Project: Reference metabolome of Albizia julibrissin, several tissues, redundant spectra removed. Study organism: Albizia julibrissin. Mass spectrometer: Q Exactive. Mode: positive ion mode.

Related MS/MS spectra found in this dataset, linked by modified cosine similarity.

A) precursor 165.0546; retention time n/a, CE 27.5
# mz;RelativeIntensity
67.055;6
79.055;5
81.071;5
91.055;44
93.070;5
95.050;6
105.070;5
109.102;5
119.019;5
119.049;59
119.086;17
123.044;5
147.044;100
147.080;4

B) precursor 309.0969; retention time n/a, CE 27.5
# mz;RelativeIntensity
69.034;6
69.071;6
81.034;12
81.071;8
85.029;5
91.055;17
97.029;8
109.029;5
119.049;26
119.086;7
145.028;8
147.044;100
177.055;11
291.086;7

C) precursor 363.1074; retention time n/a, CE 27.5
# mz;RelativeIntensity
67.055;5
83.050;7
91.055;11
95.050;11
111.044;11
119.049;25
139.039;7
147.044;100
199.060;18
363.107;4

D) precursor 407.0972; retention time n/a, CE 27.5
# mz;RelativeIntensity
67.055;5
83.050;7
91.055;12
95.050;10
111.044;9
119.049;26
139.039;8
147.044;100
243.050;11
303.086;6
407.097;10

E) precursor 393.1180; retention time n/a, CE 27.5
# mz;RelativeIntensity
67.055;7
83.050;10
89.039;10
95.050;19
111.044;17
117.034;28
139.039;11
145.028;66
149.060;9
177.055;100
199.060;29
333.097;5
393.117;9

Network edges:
A to B: +144.042, +C6H8O4
B to C: +54.011, +C3H2O
C to D: +43.990, +CO2
C to E: +30.011, +CH2O

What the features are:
A: Tentative: p-coumaric acid (C9H8O3, [M+H]+), O=C(O)C=Cc1ccc(O)cc1, or a close isomer. The isomer 3-hydroxycinnamic acid (O=C(O)C=Cc1cccc(O)c1) fits about as well. (Phenylpropanoids and polyketides > Cinnamic acids and derivatives)
B: The ion is C15H17O7+. Class: Cinnamic acids and derivatives.
C: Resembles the [M+H-H2O]+ spectrum of [4-acetyloxy-2,5-dihydroxy-6-(hydroxymethyl)oxan-3-yl] (E)-3-(4-hydroxyphenyl)prop-2-enoate (CC(=O)OC1C(O)C(CO)OC(O)C1OC(=O)C=Cc1ccc(O)cc1, m/z 351.1074); the precursor differs by +C. Ion formula C18H19O8+. The formula is firmer than the structure.
D: Tentative composition C19H19O10+.
E: C19H21O9+ fits the precursor and fragments; [M+H]+ of C19H20O9. Structure not assigned.
